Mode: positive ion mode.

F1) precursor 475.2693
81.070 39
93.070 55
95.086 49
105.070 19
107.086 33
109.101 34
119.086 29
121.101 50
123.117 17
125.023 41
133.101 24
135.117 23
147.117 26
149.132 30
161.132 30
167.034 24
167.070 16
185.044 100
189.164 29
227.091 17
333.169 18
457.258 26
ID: The ion is C27H39O7+. Class: Prenol lipids. Confidence 0.99. Elutes at 6.2 min.

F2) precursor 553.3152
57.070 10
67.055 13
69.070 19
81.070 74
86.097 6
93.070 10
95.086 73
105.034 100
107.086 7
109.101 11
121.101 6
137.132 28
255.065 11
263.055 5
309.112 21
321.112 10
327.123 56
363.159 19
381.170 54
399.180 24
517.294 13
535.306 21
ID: Ion C33H45O7+, likely [M+H]+ of C33H44O7; structure open. Confidence 0.92. Elutes at 6.2 min.
Candidates for C33H44O7 [M+H]+, with the chance of each: 9% CC(C)=CCC1CC2(CC(O)C(C)(C)O)C(=O)C3=C(OC(C)(C)C(O)C3)C(C(=O)c3ccccc3)(C2=O)C1(C)C; 7% CC(C)=CCC1CC23CC(C(C)(C)O)OC2=C(CC(O)C(C)(C)O)C(=O)C(C(=O)c2ccccc2)(C3=O)C1(C)C (in silico); 84% not listed

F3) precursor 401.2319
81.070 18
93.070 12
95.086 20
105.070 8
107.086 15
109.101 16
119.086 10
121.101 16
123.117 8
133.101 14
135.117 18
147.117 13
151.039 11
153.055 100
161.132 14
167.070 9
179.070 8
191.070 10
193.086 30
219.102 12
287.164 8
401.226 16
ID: The ion is C24H33O5+. Confidence 0.99. Elutes at 6.2 min.

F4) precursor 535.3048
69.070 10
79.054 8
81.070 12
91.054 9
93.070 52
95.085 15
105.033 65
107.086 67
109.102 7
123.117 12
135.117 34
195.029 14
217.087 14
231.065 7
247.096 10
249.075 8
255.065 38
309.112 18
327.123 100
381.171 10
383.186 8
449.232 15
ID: Tentative composition C33H43O6+. Confidence 0.70. Elutes at 6.2 min.

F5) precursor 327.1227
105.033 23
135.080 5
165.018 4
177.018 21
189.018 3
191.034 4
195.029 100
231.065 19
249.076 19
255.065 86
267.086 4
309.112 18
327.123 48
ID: Assigned ions: 255.065 C15H11O4+, 195.029 C9H7O5+, 177.018 C9H5O4+, 105.033 C7H5O+. The ion is C19H19O5+. Possibly formed in the source. Confidence 0.98. Elutes at 6.2 min.

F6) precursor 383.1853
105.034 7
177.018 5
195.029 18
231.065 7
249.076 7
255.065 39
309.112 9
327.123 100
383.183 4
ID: The ion is C23H27O5+. Class: Benzene and substituted derivatives. Confidence 1.00. Elutes at 6.2 min.

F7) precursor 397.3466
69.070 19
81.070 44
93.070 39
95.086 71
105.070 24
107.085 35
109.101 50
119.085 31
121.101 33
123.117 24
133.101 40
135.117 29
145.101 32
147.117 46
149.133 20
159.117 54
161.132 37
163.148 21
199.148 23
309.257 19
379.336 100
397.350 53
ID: Assigned ions: 379.336 C28H43+, 147.117 C11H15+, 109.101 C8H13+, 95.086 C7H11+. Formula C28H44O, ion [M+H]+. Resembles Ergosterol (CC(C)C(C)C=CC(C)C1CCC2C3=CC=C4CC(O)CCC4(C)C3CCC21C) but not peak for peak; possibly an isomer. Could also be ergocalciferol (C=C1CCC(O)CC1=CC=C1CCCC2(C)C1CCC2C(C)C=CC(C)C(C)C). Class: Lipids and lipid-like molecules / Steroids and steroid derivatives. Elutes at 6.2 min.

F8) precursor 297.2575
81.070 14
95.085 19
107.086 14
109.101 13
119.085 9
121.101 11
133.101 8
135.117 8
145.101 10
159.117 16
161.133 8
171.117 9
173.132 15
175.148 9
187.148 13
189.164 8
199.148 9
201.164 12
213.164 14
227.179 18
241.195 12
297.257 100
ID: Main product ions: 227.179 C17H23+, 173.132 C13H17+, 95.085 C7H11+, 81.070 C6H9+. The ion is C22H33+. Confidence 0.92. Elutes at 6.2 min.

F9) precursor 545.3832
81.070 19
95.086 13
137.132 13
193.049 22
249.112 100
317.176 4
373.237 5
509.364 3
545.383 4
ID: The ion is C33H53O6+. Confidence 0.91. Elutes at 6.2 min.

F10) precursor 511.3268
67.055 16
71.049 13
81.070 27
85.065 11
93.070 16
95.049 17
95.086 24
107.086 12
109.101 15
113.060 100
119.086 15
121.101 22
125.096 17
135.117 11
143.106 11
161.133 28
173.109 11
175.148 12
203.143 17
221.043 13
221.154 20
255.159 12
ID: The ion is C28H47O8+. Confidence 0.97. Elutes at 6.3 min.

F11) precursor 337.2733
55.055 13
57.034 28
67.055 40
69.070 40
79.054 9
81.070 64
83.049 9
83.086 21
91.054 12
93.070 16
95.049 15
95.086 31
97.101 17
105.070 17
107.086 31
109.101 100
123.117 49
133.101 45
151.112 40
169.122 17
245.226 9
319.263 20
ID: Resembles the [M+H-H2O]+ spectrum of MG 18:1 (m/z 339.2894); the precursor differs by -H2. That gives C21H37O3+. The link is tentative. Elutes at 6.3 min.

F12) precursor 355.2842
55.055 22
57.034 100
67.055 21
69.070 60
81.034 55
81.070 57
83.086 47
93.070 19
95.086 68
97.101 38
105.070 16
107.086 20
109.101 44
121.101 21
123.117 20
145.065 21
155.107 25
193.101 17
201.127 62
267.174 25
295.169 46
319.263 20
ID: The ion is C21H39O4+. Confidence 0.99. Elutes at 6.3 min.

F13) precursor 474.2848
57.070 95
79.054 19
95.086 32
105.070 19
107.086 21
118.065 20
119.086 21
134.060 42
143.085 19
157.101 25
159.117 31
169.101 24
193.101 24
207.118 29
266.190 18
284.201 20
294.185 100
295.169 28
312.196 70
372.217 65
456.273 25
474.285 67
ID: The ion is C27H40NO6+. Confidence 1.00. Elutes at 6.3 min.

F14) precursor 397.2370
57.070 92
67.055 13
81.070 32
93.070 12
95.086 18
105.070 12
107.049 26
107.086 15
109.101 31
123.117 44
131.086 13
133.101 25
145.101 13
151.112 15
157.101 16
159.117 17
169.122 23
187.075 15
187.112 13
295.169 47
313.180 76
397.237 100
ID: Fragment formulas: 313.180 C20H25O3+, 57.070 C4H9+. Tentative composition C25H33O4+. Confidence 0.80. Elutes at 6.3 min.

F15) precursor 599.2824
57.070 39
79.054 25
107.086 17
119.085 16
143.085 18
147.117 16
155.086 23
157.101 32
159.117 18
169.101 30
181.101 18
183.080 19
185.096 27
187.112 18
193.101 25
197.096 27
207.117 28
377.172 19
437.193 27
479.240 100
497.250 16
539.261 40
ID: Fragments: 539.261 C29H40NaO8+, 479.240 C27H36NaO6+, 157.101 C12H13+, 57.070 C4H9+. Ion C31H44NaO10+, likely [M+Na]+ of C31H44O10; structure open. Class: Prenol lipids. Confidence 1.00. Elutes at 6.3 min.

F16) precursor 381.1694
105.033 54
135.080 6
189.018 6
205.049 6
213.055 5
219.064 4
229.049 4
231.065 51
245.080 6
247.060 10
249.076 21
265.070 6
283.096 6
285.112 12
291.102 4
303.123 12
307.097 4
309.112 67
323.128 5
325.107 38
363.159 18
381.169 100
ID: The ion is C23H25O5+. Class: Benzene and substituted derivatives. Confidence 1.00. Elutes at 6.3 min.

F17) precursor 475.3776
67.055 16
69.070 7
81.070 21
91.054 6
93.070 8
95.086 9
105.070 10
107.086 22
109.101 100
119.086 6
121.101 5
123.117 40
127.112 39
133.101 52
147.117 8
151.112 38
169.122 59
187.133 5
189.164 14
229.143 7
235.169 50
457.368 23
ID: The ion is C30H51O4+. Confidence 0.99. Elutes at 6.4 min.

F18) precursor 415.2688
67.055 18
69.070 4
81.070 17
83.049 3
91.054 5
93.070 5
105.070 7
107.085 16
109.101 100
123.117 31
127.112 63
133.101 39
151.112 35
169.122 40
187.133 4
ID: Peaks explained: 169.122 C10H17O2+, 127.112 C8H15O+, 109.101 C8H13+. Ion C22H39O7+, likely [M+H]+ of C22H38O7; structure open. Confidence 0.89. Elutes at 6.4 min.
Candidates for C22H38O7 [M+H]+, with the chance of each: 16% CCCCCC1CC(O)CC(=O)OC(CCCCC)CC(OC(C)=O)CC(=O)O1 (in silico); 84% not listed

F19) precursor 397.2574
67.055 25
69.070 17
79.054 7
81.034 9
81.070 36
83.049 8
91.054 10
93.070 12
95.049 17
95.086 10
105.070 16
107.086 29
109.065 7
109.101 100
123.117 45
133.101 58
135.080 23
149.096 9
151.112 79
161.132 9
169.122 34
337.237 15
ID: Fragment formulas: 151.112 C10H15O+, 123.117 C9H15+, 109.101 C8H13+. The ion is C22H37O6+. Confidence 0.98. Elutes at 6.4 min.

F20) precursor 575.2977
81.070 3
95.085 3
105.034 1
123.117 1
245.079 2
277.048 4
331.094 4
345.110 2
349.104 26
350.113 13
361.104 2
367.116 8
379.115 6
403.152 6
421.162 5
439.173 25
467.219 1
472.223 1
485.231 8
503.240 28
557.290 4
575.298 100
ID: Ion C33H44NaO7+, likely [M+Na]+ of C33H44O7; structure open. Confidence 0.99. Elutes at 6.4 min.

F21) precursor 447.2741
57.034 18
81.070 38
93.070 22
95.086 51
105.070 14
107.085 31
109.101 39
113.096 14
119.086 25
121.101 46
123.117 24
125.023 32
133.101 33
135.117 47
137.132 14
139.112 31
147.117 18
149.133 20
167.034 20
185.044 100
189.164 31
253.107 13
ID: The ion is C26H39O6+. Confidence 0.99. Elutes at 6.4 min.

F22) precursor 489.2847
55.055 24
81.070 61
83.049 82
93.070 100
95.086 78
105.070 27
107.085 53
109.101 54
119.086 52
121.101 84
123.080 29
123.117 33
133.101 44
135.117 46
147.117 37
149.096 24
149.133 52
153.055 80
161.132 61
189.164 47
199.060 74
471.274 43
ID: The ion is C28H41O7+. Confidence 1.00. Elutes at 6.4 min.

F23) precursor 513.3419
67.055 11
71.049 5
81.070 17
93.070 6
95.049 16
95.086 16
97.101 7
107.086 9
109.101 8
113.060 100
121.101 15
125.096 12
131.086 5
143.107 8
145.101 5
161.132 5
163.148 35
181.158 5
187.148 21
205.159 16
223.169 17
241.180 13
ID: The ion is C28H49O8+. Confidence 0.97. Elutes at 6.4 min.

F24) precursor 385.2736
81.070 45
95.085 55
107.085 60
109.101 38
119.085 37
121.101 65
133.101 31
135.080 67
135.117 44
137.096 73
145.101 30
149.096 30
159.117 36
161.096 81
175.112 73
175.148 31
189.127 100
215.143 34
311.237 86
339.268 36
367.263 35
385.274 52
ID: Fragments: 311.237 C22H31O+, 189.127 C13H17O+, 161.096 C11H13O+. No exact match. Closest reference: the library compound, CC(C(=O)O)C1CCC2(C)C3C(=O)C=C4C(CCC(=O)C4(C)C)C3(C)CCC12C ([M+H]+ 401.2686), shifted by -15.9949 (-O). That gives C25H36O3 ([M+H]+). Suggests one oxygen fewer (a deoxy form). Treat the relationship as a lead only. Elutes at 6.5 min.

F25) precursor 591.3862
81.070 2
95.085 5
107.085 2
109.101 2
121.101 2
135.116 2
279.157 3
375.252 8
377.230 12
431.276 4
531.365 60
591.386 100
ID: Ion C32H56NaO8+, likely [M+Na]+ of C32H56O8; structure open. Confidence 0.93. Elutes at 6.5 min.

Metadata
Source given for the study: environmental samples
Mass spectrometer: Q Exactive
This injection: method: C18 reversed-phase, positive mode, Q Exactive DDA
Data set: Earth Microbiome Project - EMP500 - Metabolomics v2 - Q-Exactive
